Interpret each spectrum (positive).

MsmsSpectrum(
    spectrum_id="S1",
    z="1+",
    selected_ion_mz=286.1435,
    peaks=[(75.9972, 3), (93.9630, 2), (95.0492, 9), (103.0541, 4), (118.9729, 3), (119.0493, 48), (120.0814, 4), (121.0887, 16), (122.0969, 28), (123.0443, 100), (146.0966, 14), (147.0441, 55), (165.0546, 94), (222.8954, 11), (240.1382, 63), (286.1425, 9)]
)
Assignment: C17H20NO3+; most likely C17H19NO3 as [M+H]+. No structure assigned. Class: Carboxylic acids and derivatives. Confidence 1.00. Observed at 266 s.
Peak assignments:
  95.0492 C6H7O+
  103.0541 C8H7+
  119.0493 C8H7O+
  121.0887 C8H11N+•
  122.0969 C8H12N+
  123.0443 C7H7O2+
  146.0966 C10H12N+
  147.0441 C9H7O2+
  165.0546 C9H9O3+
  240.1382 C16H18NO+
  286.1425 precursor

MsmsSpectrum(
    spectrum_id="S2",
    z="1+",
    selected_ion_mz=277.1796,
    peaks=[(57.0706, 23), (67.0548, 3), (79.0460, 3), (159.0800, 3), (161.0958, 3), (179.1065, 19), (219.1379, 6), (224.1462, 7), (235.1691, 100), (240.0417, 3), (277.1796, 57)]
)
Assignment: Ion formula C17H25O3+; adduct and structure open. Confidence 0.99. Observed at 286 s.
Peak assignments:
  57.0706 C4H9+
  179.1065 C11H15O2+
  219.1379 C14H19O2+
  235.1691 C15H23O2+
  277.1796 precursor

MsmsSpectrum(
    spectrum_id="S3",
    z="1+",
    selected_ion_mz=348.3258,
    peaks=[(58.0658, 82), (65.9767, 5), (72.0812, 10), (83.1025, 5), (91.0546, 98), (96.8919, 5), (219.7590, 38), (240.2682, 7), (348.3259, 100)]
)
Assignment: Ion formula C23H42NO+; adduct and structure open. Class: Benzene and substituted derivatives. Confidence 1.00. Observed at 289 s.
Peak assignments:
  58.0658 C3H8N+
  72.0812 C4H10N+
  91.0546 C7H7+
  240.2682 C16H34N+
  348.3259 precursor

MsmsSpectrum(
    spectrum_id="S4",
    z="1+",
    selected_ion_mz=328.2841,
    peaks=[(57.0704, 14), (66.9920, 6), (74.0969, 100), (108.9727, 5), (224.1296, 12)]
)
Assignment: Ion formula C19H38NO3+; adduct and structure open. Confidence 0.99. Observed at 289 s.
Peak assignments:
  57.0704 C4H9+
  74.0969 C4H12N+

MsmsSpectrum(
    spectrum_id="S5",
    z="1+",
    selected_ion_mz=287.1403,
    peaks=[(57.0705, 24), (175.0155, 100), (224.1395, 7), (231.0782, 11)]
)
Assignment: C14H24O4P+; most likely C14H23O4P as [M+H]+. No structure assigned. Confidence 0.99. Observed at 290 s.
Peak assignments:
  57.0705 C4H9+
  175.0155 C6H8O4P+
  231.0782 C10H16O4P+
Structure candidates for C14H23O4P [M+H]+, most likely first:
  (2,4-ditert-butylphenyl) dihydrogen phosphate, CC(C)(C)c1ccc(OP(=O)(O)O)c(C(C)(C)C)c1, p=0.30
  (3,5-ditert-butylphenyl) dihydrogen phosphate, CC(C)(C)c1cc(OP(=O)(O)O)cc(C(C)(C)C)c1, p=0.20
  none of these, p=0.50

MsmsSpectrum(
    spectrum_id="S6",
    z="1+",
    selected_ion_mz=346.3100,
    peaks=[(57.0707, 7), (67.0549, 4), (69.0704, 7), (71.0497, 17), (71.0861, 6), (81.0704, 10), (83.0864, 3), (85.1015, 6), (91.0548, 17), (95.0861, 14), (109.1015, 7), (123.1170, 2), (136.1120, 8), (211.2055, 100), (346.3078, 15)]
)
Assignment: C23H40NO+; most likely C23H40NO as [M]+. No structure assigned. Class: Benzene and substituted derivatives. Confidence 0.96. Observed at 290 s.
Peak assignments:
  57.0707 C4H9+
  69.0704 C5H9+
  71.0497 C4H7O+
  71.0861 C5H11+
  81.0704 C6H9+
  85.1015 C6H13+
  91.0548 C7H7+
  95.0861 C7H11+
  109.1015 C8H13+
  136.1120 C9H14N+
  211.2055 C14H27O+
  346.3078 precursor
Structure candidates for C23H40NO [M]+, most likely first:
  CCCCCCCCCCC(=O)CCC[N+](C)(C)Cc1ccccc1 (in silico), p=0.17
  none of these, p=0.83

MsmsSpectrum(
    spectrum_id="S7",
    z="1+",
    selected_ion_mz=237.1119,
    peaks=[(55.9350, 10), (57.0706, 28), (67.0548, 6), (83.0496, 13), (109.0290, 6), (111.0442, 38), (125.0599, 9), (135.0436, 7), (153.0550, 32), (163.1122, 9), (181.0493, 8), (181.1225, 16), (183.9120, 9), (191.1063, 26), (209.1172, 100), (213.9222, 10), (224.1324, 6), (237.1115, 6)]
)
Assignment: Ion formula C13H17O4+; adduct and structure open. Confidence 0.99. Observed at 290 s.
Peak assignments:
  57.0706 C4H9+
  67.0548 C5H7+
  83.0496 C5H7O+
  109.0290 C6H5O2+
  111.0442 C6H7O2+
  125.0599 C7H9O2+
  135.0436 C8H7O2+
  153.0550 C8H9O3+
  163.1122 C11H15O+
  181.0493 C9H9O4+
  181.1225 C11H17O2+
  191.1063 C12H15O2+
  209.1172 C12H17O3+
  237.1115 precursor
Structure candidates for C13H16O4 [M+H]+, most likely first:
  CC1(C)CC(=O)C2=C(C1)OC1OC(=O)CC21C, p=0.11
  CC1(C)CC(=O)C2=C(C1)OC1(CCC(=O)O1)C2, p=0.06
  none of these, p=0.83

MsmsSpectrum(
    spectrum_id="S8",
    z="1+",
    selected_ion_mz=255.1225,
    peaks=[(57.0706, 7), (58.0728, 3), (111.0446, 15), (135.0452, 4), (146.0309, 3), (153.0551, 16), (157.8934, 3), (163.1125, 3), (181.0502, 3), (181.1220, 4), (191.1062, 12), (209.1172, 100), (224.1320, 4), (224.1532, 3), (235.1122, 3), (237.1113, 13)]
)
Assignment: C13H19O5+; most likely C13H18O5 as [M+H]+. No structure assigned. Confidence 0.95. Observed at 291 s.
Peak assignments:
  57.0706 C4H9+
  111.0446 C6H7O2+
  135.0452 C8H7O2+
  153.0551 C8H9O3+
  191.1062 C12H15O2+
  209.1172 C12H17O3+
Structure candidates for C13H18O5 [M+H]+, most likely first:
  CC(=O)C(CC(=O)O)C1=C(O)CC(C)(C)CC1=O, p=0.26
  CC1(C)CC(=O)C(=C(O)CCCC(=O)O)C(=O)C1, p=0.22
  CC1(C)CC2(C)CC(=O)C1C(C(=O)O)C2C(=O)O, p=0.09
  none of these, p=0.43

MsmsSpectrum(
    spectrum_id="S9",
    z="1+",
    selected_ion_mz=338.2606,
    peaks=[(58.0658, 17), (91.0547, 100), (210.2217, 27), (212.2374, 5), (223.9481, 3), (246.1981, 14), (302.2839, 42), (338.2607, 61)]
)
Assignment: Ion formula C21H37ClN+; adduct and structure open. Class: Benzene and substituted derivatives. Confidence 1.00. Observed at 291 s.
Peak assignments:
  58.0658 C3H8N+
  91.0547 C7H7+
  210.2217 C14H28N+
  212.2374 C14H30N+
  246.1981 C14H29ClN+
  302.2839 C21H36N+
  338.2607 precursor

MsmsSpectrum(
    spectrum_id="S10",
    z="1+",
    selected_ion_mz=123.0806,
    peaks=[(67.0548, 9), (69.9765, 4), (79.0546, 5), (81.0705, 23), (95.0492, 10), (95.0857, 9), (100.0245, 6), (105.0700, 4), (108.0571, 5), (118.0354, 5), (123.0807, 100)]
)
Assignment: Ion formula C8H11O+; adduct and structure open. Confidence 1.00. Observed at 291 s.
Peak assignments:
  67.0548 C5H7+
  79.0546 C6H7+
  81.0705 C6H9+
  95.0492 C6H7O+
  95.0857 C7H11+
  105.0700 C8H9+
  108.0571 C7H8O+•
  123.0807 precursor

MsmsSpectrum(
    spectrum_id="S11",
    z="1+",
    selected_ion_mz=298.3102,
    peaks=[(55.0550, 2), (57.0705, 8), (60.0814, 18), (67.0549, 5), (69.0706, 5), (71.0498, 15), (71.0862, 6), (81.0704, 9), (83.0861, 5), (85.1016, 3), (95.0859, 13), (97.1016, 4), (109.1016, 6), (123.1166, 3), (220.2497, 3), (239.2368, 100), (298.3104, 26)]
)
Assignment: C19H40NO+; most likely C19H40NO as [M]+. No structure assigned. Confidence 0.75. Observed at 293 s.
Peak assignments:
  57.0705 C4H9+
  60.0814 C3H10N+
  67.0549 C5H7+
  69.0706 C5H9+
  71.0498 C4H7O+
  71.0862 C5H11+
  81.0704 C6H9+
  83.0861 C6H11+
  95.0859 C7H11+
  97.1016 C7H13+
  109.1016 C8H13+
  239.2368 C16H31O+
  298.3104 precursor
Structure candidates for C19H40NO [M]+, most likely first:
  CCCCCCCCCCCCC(=O)CCC[N+](C)(C)C (in silico), p=0.15
  trimethyl(5-oxohexadecyl)azanium, CCCCCCCCCCCC(=O)CCCC[N+](C)(C)C, p=0.05
  none of these, p=0.80

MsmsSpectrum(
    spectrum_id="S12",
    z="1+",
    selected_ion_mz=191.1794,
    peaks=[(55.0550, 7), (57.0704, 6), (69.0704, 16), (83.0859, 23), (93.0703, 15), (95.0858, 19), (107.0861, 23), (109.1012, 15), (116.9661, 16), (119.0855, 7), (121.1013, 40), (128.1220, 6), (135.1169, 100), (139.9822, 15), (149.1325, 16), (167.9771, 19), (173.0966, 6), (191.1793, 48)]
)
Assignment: Ion formula C14H23+; adduct and structure open. Confidence 1.00. Observed at 294 s.
Peak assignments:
  55.0550 C4H7+
  57.0704 C4H9+
  69.0704 C5H9+
  83.0859 C6H11+
  93.0703 C7H9+
  95.0858 C7H11+
  107.0861 C8H11+
  109.1012 C8H13+
  119.0855 C9H11+
  121.1013 C9H13+
  135.1169 C10H15+
  149.1325 C11H17+
  191.1793 precursor

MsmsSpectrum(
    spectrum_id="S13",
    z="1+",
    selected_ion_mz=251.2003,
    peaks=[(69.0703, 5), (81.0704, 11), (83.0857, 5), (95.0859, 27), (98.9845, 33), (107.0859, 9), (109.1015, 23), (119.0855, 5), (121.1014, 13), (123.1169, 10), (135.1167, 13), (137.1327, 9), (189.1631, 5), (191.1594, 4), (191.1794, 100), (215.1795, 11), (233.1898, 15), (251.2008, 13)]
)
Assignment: [M+H]+, C16H26O2, C1CCC2(C)C(CCC3(C)OC(=O)CC32)C1(C)C, Sclareolide [level 2]. (Naphthofurans). Observed at 295 s.
Peak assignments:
  69.0703 C5H9+
  81.0704 C6H9+
  83.0857 C6H11+
  95.0859 C7H11+
  107.0859 C8H11+
  109.1015 C8H13+
  119.0855 C9H11+
  121.1014 C9H13+
  123.1169 C9H15+
  135.1167 C10H15+
  137.1327 C10H17+
  191.1794 C14H23+
  215.1795 C16H23+
  233.1898 C16H25O+
  251.2008 precursor

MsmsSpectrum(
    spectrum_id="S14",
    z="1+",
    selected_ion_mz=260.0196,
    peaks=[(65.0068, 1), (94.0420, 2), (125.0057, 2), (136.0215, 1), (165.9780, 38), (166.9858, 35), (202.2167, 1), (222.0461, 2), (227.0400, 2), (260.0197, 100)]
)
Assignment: C13H10NOS2+; most likely C13H9NOS2 as [M+H]+. No structure assigned. Class: Benzothiazoles. Confidence 1.00. Observed at 299 s.
Peak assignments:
  125.0057 C6H5OS+
  165.9780 C7H4NS2+
  166.9858 C7H5NS2+•
  260.0197 precursor
Structure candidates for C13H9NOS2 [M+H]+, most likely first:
  4-(1,3-benzothiazol-2-ylsulfanyl)phenol, Oc1ccc(Sc2nc3ccccc3s2)cc1, p=0.31
  2-(1,3-benzothiazol-2-ylsulfanyl)phenol, Oc1ccccc1Sc1nc2ccccc2s1, p=0.05
  none of these, p=0.64

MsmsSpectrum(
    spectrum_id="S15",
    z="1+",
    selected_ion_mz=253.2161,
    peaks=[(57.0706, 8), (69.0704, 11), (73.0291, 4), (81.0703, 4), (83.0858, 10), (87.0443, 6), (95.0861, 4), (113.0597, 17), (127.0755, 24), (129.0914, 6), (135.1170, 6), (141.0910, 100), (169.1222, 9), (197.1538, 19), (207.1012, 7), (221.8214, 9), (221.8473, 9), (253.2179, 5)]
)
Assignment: Ion formula C16H29O2+; adduct and structure open. Confidence 0.99. Observed at 304 s.
Peak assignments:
  57.0706 C4H9+
  69.0704 C5H9+
  73.0291 C3H5O2+
  83.0858 C6H11+
  87.0443 C4H7O2+
  95.0861 C7H11+
  113.0597 C6H9O2+
  127.0755 C7H11O2+
  129.0914 C7H13O2+
  135.1170 C10H15+
  141.0910 C8H13O2+
  169.1222 C10H17O2+
  197.1538 C12H21O2+
  253.2179 precursor

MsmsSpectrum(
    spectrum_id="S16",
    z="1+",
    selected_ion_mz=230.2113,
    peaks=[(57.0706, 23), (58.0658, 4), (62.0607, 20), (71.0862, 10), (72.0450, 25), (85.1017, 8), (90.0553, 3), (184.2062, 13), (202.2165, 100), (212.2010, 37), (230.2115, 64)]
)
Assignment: C13H28NO2+; most likely C13H27NO2 as [M+H]+. No structure assigned. Confidence 0.93. Observed at 304 s.
Peak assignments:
  57.0706 C4H9+
  62.0607 C2H8NO+
  71.0862 C5H11+
  72.0450 C3H6NO+
  85.1017 C6H13+
  184.2062 C12H26N+
  202.2165 C12H28NO+
  212.2010 C13H26NO+
  230.2115 precursor

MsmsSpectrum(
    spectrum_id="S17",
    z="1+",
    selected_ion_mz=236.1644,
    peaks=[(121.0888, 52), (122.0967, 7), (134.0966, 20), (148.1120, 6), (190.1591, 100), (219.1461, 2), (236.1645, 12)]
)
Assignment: C14H22NO2+; most likely C14H21NO2 as [M+H]+. No structure assigned. Class: Carboxylic acids and derivatives. Confidence 1.00. Observed at 307 s.
Peak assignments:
  121.0888 C8H11N+•
  122.0967 C8H12N+
  134.0966 C9H12N+
  148.1120 C10H14N+
  190.1591 C13H20N+
  236.1645 precursor
Structure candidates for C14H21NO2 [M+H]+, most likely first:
  2-(2,6-dimethylanilino)-4-methylpentanoic acid, Cc1cccc(C)c1NC(CC(C)C)C(=O)O, p=0.11
  2-(3,5-dimethylanilino)-4-methylpentanoic acid, Cc1cc(C)cc(NC(CC(C)C)C(=O)O)c1, p=0.06
  none of these, p=0.83

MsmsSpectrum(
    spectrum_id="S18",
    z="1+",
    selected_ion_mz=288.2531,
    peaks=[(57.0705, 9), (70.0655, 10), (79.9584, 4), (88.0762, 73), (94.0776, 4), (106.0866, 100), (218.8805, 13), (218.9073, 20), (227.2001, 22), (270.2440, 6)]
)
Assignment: [M+H]+ of Lauryl diethanolamide (C16H33NO3); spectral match. CCCCCCCCCCCC(=O)N(CCO)CCO Branching and double-bond position are not determined by this spectrum. Belongs to Lipids and lipid-like molecules > Fatty Acyls. Observed at 308 s.
Peak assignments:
  70.0655 C4H8N+
  88.0762 C4H10NO+
  106.0866 C4H12NO2+
  227.2001 C14H27O2+
  270.2440 C16H32NO2+

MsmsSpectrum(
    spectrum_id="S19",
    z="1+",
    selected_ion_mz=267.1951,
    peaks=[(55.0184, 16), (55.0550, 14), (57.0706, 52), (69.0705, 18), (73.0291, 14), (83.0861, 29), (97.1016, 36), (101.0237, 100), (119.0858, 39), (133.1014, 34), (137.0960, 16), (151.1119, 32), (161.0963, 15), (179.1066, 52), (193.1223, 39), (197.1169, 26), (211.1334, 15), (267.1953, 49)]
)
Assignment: Ion formula C16H27O3+; adduct and structure open. Confidence 1.00. Observed at 313 s.
Peak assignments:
  55.0184 C3H3O+
  55.0550 C4H7+
  57.0706 C4H9+
  69.0705 C5H9+
  73.0291 C3H5O2+
  83.0861 C6H11+
  97.1016 C7H13+
  101.0237 C4H5O3+
  119.0858 C9H11+
  133.1014 C10H13+
  137.0960 C9H13O+
  151.1119 C10H15O+
  179.1066 C11H15O2+
  193.1223 C12H17O2+
  197.1169 C11H17O3+
  211.1334 C12H19O3+
  267.1953 precursor

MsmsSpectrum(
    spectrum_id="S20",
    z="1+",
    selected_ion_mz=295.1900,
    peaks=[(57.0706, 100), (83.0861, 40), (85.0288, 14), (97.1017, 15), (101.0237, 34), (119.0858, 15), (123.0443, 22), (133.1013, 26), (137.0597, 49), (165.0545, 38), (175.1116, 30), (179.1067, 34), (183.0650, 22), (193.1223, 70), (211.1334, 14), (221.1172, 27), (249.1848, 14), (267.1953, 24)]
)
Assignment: Ion formula C17H27O4+; adduct and structure open. Confidence 0.99. Observed at 314 s.
Peak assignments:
  57.0706 C4H9+
  83.0861 C6H11+
  85.0288 C4H5O2+
  97.1017 C7H13+
  101.0237 C4H5O3+
  119.0858 C9H11+
  123.0443 C7H7O2+
  133.1013 C10H13+
  137.0597 C8H9O2+
  165.0545 C9H9O3+
  175.1116 C12H15O+
  179.1067 C11H15O2+
  183.0650 C9H11O4+
  193.1223 C12H17O2+
  211.1334 C12H19O3+
  221.1172 C13H17O3+
  249.1848 C16H25O2+
  267.1953 C16H27O3+

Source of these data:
The study covers: Botrytis cinerea, Bacillus subtilis
Mass spectrometer: Q Exactive HF
Study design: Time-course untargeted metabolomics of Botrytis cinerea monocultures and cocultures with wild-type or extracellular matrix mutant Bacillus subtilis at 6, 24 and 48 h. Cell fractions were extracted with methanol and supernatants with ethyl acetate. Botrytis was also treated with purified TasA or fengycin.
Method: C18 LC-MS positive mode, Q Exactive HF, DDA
Title: Botrytis-Bacillus - Interaction
Keywords: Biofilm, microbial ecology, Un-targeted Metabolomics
